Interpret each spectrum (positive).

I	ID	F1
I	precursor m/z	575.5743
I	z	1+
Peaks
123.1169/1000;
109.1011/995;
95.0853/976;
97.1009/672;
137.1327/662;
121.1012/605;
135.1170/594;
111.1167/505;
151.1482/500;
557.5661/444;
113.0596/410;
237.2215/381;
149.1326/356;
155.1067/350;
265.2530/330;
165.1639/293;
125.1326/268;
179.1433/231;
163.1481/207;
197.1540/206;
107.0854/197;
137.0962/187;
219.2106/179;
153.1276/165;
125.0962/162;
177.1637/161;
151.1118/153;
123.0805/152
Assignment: Best ion formula, uncertain: C39H75O2+. Observed at 3953 s.
Fragment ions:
m/z 95.0853 C7H11+
m/z 97.1009 C7H13+
m/z 107.0854 C8H11+
m/z 109.1011 C8H13+
m/z 111.1167 C8H15+
m/z 113.0596 C6H9O2+
m/z 121.1012 C9H13+
m/z 123.0805 C8H11O+
m/z 123.1169 C9H15+
m/z 125.0962 C8H13O+
m/z 125.1326 C9H17+
m/z 135.1170 C10H15+
m/z 137.0962 C9H13O+
m/z 137.1327 C10H17+
m/z 149.1326 C11H17+
m/z 151.1118 C10H15O+
m/z 151.1482 C11H19+
m/z 153.1276 C10H17O+
m/z 155.1067 C9H15O2+
m/z 163.1481 C12H19+
m/z 165.1639 C12H21+
m/z 177.1637 C13H21+
m/z 179.1433 C12H19O+
m/z 197.1540 C12H21O2+
m/z 219.2106 C16H27+
m/z 237.2215 C16H29O+
m/z 265.2530 C18H33O+
m/z 557.5661 C39H73O+ loss of H2O

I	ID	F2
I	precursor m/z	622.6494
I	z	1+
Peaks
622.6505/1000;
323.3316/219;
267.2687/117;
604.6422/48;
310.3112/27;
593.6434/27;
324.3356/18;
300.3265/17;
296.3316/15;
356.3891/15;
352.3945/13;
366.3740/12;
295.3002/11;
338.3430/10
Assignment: Best ion formula, uncertain: C41H84NO2+. Observed at 3982 s.
Fragment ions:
m/z 267.2687 C18H35O+
m/z 295.3002 C20H39O+
m/z 296.3316 C20H42N+
m/z 300.3265 C19H42NO+
m/z 310.3112 C20H40NO+
m/z 323.3316 C22H43O+
m/z 338.3430 C22H44NO+
m/z 352.3945 C24H50N+
m/z 356.3891 C23H50NO+
m/z 366.3740 C24H48NO+
m/z 622.6505 C41H84NO2+ (precursor)

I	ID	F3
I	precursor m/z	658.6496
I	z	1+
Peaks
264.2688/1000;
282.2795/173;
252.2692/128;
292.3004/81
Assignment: Head-group and chain ions give ceramide: Cer 18:1;O2/26:1, C44H85NO3, [M+H-H2O]+. Observed at 3987 s.
Fragment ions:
m/z 252.2692 C17H34N+
m/z 264.2688 C18H34N+
m/z 282.2795 C18H36NO+
m/z 292.3004 C20H38N+

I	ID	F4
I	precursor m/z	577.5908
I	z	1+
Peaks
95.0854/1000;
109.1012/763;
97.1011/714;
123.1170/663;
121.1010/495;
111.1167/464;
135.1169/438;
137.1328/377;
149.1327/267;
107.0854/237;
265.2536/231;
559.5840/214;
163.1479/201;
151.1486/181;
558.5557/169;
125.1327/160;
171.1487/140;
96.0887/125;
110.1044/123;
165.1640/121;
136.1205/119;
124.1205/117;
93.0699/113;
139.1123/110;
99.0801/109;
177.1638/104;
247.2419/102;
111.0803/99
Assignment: C39H77O2+; most likely C39H76O2 as [M+H]+. No structure assigned. Observed at 3988 s.
Fragment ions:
m/z 93.0699 C7H9+
m/z 95.0854 C7H11+
m/z 97.1011 C7H13+
m/z 99.0801 C6H11O+
m/z 107.0854 C8H11+
m/z 109.1012 C8H13+
m/z 111.0803 C7H11O+
m/z 111.1167 C8H15+
m/z 121.1010 C9H13+
m/z 123.1170 C9H15+
m/z 125.1327 C9H17+
m/z 135.1169 C10H15+
m/z 137.1328 C10H17+
m/z 139.1123 C9H15O+
m/z 149.1327 C11H17+
m/z 151.1486 C11H19+
m/z 163.1479 C12H19+
m/z 165.1640 C12H21+
m/z 177.1638 C13H21+
m/z 247.2419 C18H31+
m/z 265.2536 C18H33O+

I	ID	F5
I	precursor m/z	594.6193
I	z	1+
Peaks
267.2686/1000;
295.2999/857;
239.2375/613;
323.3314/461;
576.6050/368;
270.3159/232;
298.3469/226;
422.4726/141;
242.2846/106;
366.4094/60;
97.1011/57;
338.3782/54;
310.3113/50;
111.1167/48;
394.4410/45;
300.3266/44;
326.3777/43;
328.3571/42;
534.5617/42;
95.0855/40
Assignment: C39H80NO2+ fits the precursor and fragments; [M+H]+ of C39H79NO2. Structure not assigned. Observed at 4003 s.
Fragment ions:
m/z 95.0855 C7H11+
m/z 97.1011 C7H13+
m/z 111.1167 C8H15+
m/z 239.2375 C16H31O+
m/z 242.2846 C16H36N+
m/z 267.2686 C18H35O+
m/z 270.3159 C18H40N+
m/z 295.2999 C20H39O+
m/z 298.3469 C20H44N+
m/z 300.3266 C19H42NO+
m/z 310.3113 C20H40NO+
m/z 323.3314 C22H43O+
m/z 326.3777 C22H48N+
m/z 328.3571 C21H46NO+
m/z 338.3782 C23H48N+
m/z 366.4094 C25H52N+
m/z 394.4410 C27H56N+
m/z 422.4726 C29H60N+
m/z 534.5617 C36H72NO+ loss of C3H8O

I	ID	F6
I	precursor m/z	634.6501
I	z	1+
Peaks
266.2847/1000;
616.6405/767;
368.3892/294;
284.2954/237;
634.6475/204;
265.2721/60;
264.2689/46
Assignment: The ion is C42H84NO2+. Observed at 4010 s.
Fragment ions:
m/z 264.2689 C18H34N+
m/z 266.2847 C18H36N+
m/z 284.2954 C18H38NO+
m/z 368.3892 C24H50NO+
m/z 616.6405 C42H82NO+ loss of H2O
m/z 634.6475 C42H84NO2+ (precursor)
Structure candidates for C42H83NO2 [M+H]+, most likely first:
N-[(E,2S,3R)-3-hydroxyoctadec-4-en-2-yl]tetracosanamide, CCCCCCCCCCCCCC=CC(O)C(C)NC(=O)CCCCCCCCCCCCCCCCCCCCCCC 0.30
not listed 0.70

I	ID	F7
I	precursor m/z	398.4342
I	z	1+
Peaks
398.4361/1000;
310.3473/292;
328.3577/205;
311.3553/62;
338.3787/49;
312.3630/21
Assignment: The ion is C26H56NO+. Observed at 4024 s.
Fragment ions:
m/z 310.3473 C21H44N+ loss of C5H12O
m/z 312.3630 C21H46N+ loss of C5H10O
m/z 328.3577 C21H46NO+ loss of C5H10
m/z 338.3787 C23H48N+ loss of C3H8O
m/z 398.4361 C26H56NO+ (precursor)

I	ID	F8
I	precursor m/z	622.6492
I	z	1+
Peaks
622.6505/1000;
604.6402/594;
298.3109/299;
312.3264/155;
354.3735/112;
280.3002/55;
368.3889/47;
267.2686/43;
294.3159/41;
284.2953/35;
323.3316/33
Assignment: C41H84NO2+; most likely C41H83NO2 as [M+H]+. No structure assigned. Observed at 4039 s.
Fragment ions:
m/z 267.2686 C18H35O+
m/z 280.3002 C19H38N+
m/z 284.2953 C18H38NO+
m/z 294.3159 C20H40N+
m/z 298.3109 C19H40NO+
m/z 312.3264 C20H42NO+
m/z 323.3316 C22H43O+
m/z 354.3735 C23H48NO+
m/z 368.3889 C24H50NO+
m/z 604.6402 C41H82NO+ loss of H2O
m/z 622.6505 C41H84NO2+ (precursor)

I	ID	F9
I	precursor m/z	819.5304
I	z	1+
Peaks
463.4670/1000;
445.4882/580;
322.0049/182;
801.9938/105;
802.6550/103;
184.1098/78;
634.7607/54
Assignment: No confident match or formula. Observed at 4049 s.

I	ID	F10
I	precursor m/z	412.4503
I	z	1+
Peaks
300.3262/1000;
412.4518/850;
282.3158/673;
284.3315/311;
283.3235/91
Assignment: C27H58NO+; most likely C27H58NO as [M]+. No structure assigned. Class: Organonitrogen compounds. Observed at 4053 s.
Fragment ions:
m/z 282.3158 C19H40N+
m/z 284.3315 C19H42N+
m/z 300.3262 C19H42NO+
m/z 412.4518 C27H58NO+ (precursor)

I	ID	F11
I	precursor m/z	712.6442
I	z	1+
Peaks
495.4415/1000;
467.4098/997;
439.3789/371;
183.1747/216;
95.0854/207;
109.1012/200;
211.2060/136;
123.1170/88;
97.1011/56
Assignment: Lipid: TG 40:0 (C43H82O6, [M+NH4]+). Observed at 4089 s.
Fragment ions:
m/z 95.0854 C7H11+
m/z 97.1011 C7H13+
m/z 109.1012 C8H13+
m/z 123.1170 C9H15+
m/z 183.1747 C12H23O+
m/z 211.2060 C14H27O+
m/z 439.3789 C27H51O4+
m/z 467.4098 C29H55O4+
m/z 495.4415 C31H59O4+

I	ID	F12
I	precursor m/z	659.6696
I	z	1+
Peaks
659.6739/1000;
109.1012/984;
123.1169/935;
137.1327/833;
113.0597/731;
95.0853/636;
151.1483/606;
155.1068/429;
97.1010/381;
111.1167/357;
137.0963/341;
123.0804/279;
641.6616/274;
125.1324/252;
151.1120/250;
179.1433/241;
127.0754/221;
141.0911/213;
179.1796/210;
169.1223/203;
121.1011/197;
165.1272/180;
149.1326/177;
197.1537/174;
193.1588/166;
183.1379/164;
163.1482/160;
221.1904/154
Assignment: Best ion formula, uncertain: C45H87O2+. Another ion of the same compound would help confirm this. Observed at 4118 s.
Fragment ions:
m/z 95.0853 C7H11+
m/z 97.1010 C7H13+
m/z 109.1012 C8H13+
m/z 111.1167 C8H15+
m/z 113.0597 C6H9O2+
m/z 121.1011 C9H13+
m/z 123.0804 C8H11O+
m/z 123.1169 C9H15+
m/z 125.1324 C9H17+
m/z 127.0754 C7H11O2+
m/z 137.0963 C9H13O+
m/z 137.1327 C10H17+
m/z 141.0911 C8H13O2+
m/z 149.1326 C11H17+
m/z 151.1120 C10H15O+
m/z 151.1483 C11H19+
m/z 155.1068 C9H15O2+
m/z 163.1482 C12H19+
m/z 165.1272 C11H17O+
m/z 169.1223 C10H17O2+
m/z 179.1433 C12H19O+
m/z 179.1796 C13H23+
m/z 183.1379 C11H19O2+
m/z 193.1588 C13H21O+
m/z 197.1537 C12H21O2+
m/z 221.1904 C15H25O+
m/z 641.6616 C45H85O+ loss of H2O
m/z 659.6739 C45H87O2+ (precursor)

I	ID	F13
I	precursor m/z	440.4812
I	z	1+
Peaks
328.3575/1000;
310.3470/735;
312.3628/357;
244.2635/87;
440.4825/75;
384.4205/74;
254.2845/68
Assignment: The ion is C29H62NO+. Observed at 4173 s.
Fragment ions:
m/z 244.2635 C15H34NO+
m/z 254.2845 C17H36N+
m/z 310.3470 C21H44N+
m/z 312.3628 C21H46N+
m/z 328.3575 C21H46NO+
m/z 384.4205 C25H54NO+ loss of C4H8
m/z 440.4825 C29H62NO+ (precursor)

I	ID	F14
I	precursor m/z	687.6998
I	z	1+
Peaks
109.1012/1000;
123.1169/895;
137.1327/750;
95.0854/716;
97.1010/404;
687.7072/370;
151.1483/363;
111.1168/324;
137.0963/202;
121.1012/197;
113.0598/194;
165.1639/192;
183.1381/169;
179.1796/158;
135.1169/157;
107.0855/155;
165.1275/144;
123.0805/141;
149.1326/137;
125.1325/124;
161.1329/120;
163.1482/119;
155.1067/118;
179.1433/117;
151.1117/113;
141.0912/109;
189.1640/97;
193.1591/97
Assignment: Ion C47H91O2+; neutral C47H90O2, RDBE 3; structure open. Observed at 4178 s.
Fragment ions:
m/z 95.0854 C7H11+
m/z 97.1010 C7H13+
m/z 107.0855 C8H11+
m/z 109.1012 C8H13+
m/z 111.1168 C8H15+
m/z 113.0598 C6H9O2+
m/z 121.1012 C9H13+
m/z 123.0805 C8H11O+
m/z 123.1169 C9H15+
m/z 125.1325 C9H17+
m/z 135.1169 C10H15+
m/z 137.0963 C9H13O+
m/z 137.1327 C10H17+
m/z 141.0912 C8H13O2+
m/z 149.1326 C11H17+
m/z 151.1117 C10H15O+
m/z 151.1483 C11H19+
m/z 155.1067 C9H15O2+
m/z 161.1329 C12H17+
m/z 163.1482 C12H19+
m/z 165.1275 C11H17O+
m/z 165.1639 C12H21+
m/z 179.1433 C12H19O+
m/z 179.1796 C13H23+
m/z 183.1381 C11H19O2+
m/z 189.1640 C14H21+
m/z 193.1591 C13H21O+
m/z 687.7072 C47H91O2+ (precursor)

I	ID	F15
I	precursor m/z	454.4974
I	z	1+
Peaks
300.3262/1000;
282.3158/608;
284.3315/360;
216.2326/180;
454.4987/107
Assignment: C30H64NO+; most likely C30H64NO as [M]+. No structure assigned. Observed at 4184 s.
Fragment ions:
m/z 216.2326 C13H30NO+
m/z 282.3158 C19H40N+
m/z 284.3315 C19H42N+
m/z 300.3262 C19H42NO+
m/z 454.4987 C30H64NO+ (precursor)

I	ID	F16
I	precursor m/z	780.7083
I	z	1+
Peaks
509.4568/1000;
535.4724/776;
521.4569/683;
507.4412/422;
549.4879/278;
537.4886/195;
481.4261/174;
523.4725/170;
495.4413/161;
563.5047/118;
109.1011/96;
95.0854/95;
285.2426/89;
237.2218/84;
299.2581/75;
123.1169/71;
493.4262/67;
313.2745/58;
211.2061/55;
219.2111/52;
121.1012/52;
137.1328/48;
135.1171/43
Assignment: Lipid: TG 45:1 (C48H90O6, [M+NH4]+). Observed at 4199 s.
Fragment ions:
m/z 95.0854 C7H11+
m/z 109.1011 C8H13+
m/z 121.1012 C9H13+
m/z 123.1169 C9H15+
m/z 135.1171 C10H15+
m/z 137.1328 C10H17+
m/z 211.2061 C14H27O+
m/z 219.2111 C16H27+
m/z 237.2218 C16H29O+
m/z 285.2426 C17H33O3+
m/z 299.2581 C18H35O3+
m/z 313.2745 C19H37O3+
m/z 481.4261 C30H57O4+
m/z 493.4262 C31H57O4+
m/z 495.4413 C31H59O4+
m/z 507.4412 C32H59O4+
m/z 509.4568 C32H61O4+
m/z 521.4569 C33H61O4+
m/z 523.4725 C33H63O4+
m/z 535.4724 C34H63O4+
m/z 537.4886 C34H65O4+
m/z 549.4879 C35H65O4+
m/z 563.5047 C36H67O4+

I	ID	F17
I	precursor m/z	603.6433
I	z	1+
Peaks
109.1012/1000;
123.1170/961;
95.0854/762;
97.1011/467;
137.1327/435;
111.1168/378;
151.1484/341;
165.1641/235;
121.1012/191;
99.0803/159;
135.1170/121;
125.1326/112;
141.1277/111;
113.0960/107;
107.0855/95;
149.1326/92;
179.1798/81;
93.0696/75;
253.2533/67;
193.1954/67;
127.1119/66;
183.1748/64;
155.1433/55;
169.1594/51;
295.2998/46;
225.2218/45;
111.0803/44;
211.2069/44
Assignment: Best ion formula, uncertain: C42H83O+. Observed at 4200 s.
Fragment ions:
m/z 93.0696 C7H9+
m/z 95.0854 C7H11+
m/z 97.1011 C7H13+
m/z 99.0803 C6H11O+
m/z 107.0855 C8H11+
m/z 109.1012 C8H13+
m/z 111.0803 C7H11O+
m/z 111.1168 C8H15+
m/z 113.0960 C7H13O+
m/z 121.1012 C9H13+
m/z 123.1170 C9H15+
m/z 125.1326 C9H17+
m/z 127.1119 C8H15O+
m/z 135.1170 C10H15+
m/z 137.1327 C10H17+
m/z 141.1277 C9H17O+
m/z 149.1326 C11H17+
m/z 151.1484 C11H19+
m/z 155.1433 C10H19O+
m/z 165.1641 C12H21+
m/z 169.1594 C11H21O+
m/z 179.1798 C13H23+
m/z 183.1748 C12H23O+
m/z 193.1954 C14H25+
m/z 225.2218 C15H29O+
m/z 253.2533 C17H33O+
m/z 295.2998 C20H39O+

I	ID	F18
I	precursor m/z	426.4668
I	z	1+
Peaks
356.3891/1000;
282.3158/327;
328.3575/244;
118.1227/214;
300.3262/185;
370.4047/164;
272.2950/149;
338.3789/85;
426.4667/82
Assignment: The ion is C28H60NO+. Observed at 4206 s.
Fragment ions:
m/z 118.1227 C6H16NO+
m/z 272.2950 C17H38NO+
m/z 282.3158 C19H40N+
m/z 300.3262 C19H42NO+
m/z 328.3575 C21H46NO+ loss of C7H14
m/z 338.3789 C23H48N+ loss of C5H12O
m/z 356.3891 C23H50NO+ loss of C5H10
m/z 370.4047 C24H52NO+ loss of C4H8
m/z 426.4667 C28H60NO+ (precursor)

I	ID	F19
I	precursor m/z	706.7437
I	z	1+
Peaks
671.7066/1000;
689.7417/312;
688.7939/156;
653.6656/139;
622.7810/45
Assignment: No confident match or formula. Observed at 4214 s.

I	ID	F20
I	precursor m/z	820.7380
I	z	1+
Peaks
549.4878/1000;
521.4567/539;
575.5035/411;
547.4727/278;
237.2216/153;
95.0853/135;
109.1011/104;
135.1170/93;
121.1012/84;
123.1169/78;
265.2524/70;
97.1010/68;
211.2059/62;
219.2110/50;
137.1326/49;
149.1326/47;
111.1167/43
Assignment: Level 3: TG 48:2 | C51H94O6 | [M+NH4]+. Observed at 4230 s.
Fragment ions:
m/z 95.0853 C7H11+
m/z 97.1010 C7H13+
m/z 109.1011 C8H13+
m/z 111.1167 C8H15+
m/z 121.1012 C9H13+
m/z 123.1169 C9H15+
m/z 135.1170 C10H15+
m/z 137.1326 C10H17+
m/z 149.1326 C11H17+
m/z 211.2059 C14H27O+
m/z 219.2110 C16H27+
m/z 237.2216 C16H29O+
m/z 265.2524 C18H33O+
m/z 521.4567 C33H61O4+
m/z 547.4727 C35H63O4+
m/z 549.4878 C35H65O4+
m/z 575.5035 C37H67O4+

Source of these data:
Source: Homo sapiens
Instrument: LTQ Orbitrap Velos
Study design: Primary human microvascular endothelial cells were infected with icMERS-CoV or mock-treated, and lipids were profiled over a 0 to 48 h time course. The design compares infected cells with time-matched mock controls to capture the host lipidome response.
Run details: method: lipidomics, positive mode, HSS T3 column, LTQ Orbitrap Velos; time: 24 h; extract: MPLEx chloroform phase (lipids); material: primary human microvascular endothelial cells; treatment: mock infection
Title: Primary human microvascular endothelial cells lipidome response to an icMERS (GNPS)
Tags: omics, lipidomics, MERS-CoV
